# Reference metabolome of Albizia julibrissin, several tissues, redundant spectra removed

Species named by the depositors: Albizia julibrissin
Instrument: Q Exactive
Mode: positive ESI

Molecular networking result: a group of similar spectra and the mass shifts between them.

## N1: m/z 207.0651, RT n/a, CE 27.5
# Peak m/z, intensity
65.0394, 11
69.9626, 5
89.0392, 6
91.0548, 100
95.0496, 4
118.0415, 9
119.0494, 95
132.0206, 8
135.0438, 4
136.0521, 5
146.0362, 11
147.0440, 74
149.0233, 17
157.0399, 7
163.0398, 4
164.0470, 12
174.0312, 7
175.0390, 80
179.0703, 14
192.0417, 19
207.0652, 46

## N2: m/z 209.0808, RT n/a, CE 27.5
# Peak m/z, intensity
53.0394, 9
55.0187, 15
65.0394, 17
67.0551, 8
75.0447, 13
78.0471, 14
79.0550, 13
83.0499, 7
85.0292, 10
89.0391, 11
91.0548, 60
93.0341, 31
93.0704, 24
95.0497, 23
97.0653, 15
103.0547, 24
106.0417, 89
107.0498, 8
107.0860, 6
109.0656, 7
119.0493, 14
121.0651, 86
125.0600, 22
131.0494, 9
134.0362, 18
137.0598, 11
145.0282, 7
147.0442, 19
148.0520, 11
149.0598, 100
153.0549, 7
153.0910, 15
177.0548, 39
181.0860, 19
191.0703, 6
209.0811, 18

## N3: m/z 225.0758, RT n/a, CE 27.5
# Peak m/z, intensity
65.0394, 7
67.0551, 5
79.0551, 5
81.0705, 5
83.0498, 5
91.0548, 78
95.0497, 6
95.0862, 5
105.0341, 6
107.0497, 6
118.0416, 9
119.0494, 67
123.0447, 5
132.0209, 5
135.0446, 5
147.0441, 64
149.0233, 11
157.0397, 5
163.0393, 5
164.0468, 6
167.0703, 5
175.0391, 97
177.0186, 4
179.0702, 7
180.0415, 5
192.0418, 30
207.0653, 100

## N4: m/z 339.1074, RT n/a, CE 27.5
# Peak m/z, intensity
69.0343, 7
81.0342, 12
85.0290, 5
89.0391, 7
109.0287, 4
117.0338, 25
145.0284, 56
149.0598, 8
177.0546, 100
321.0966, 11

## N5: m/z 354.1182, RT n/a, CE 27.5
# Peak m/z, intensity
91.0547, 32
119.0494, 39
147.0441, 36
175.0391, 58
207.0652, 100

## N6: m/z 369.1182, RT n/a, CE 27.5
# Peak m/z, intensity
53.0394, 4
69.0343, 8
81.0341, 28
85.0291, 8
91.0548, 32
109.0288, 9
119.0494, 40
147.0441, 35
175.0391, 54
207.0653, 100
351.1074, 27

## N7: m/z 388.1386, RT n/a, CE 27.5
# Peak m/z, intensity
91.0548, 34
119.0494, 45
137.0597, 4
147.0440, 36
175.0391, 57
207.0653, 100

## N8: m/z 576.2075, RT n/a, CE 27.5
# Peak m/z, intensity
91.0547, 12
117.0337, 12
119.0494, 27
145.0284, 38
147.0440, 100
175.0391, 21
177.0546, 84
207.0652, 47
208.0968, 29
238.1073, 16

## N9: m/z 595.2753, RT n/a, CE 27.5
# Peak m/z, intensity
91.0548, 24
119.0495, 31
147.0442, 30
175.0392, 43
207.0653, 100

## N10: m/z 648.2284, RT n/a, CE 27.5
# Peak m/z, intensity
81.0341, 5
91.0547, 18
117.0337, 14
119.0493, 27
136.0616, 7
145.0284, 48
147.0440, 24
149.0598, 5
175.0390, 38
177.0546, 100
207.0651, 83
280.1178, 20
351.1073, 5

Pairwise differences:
N1 to N3: +18.0107, +H2O
N1 to N2: +2.0157, +H2
N3 to N5: +129.0424, +C5H7NO3
N3 to N6: +144.0424, +C6H8O4
N3 to N7: +163.0628, +C9H9NO2
N5 to N10: +294.1102, +C15H18O6
N4 to N6: +30.0108, +CH2O
N6 to N9: +226.1571, +C13H22O3
N8 to N10: +72.0209, +C3H4O2

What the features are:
N1: Sinapic acid, C11H12O5, [M+H-H2O]+, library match (level 2). SMILES O(C)c1cc(C=CC(=O)O)cc(OC)c1O. Class: Cinnamic acids and derivatives.
N3: [M+H]+, C11H12O5, COc1cc(C=CC(=O)O)cc(OC)c1O, Sinapic acid [level 2]. Belongs to Phenylpropanoids and polyketides / Cinnamic acids and derivatives.
N2: Composition C11H13O4+; not identified further.
N5: Composition C16H20NO8+; not identified further.
N6: Composition C17H21O9+; not identified further. Class: Cinnamic acids and derivatives.
N7: Composition C20H22NO7+; not identified further.
N10: Likely formula C31H37NO14 ([M+H]+, ion C31H38NO14+).
N4: Composition C16H19O8+; not identified further. Class: Cinnamic acids and derivatives.
N9: Composition C30H43O12+; not identified further.
N8: Composition C28H34NO12+; not identified further. Class: Cinnamic acids and derivatives.
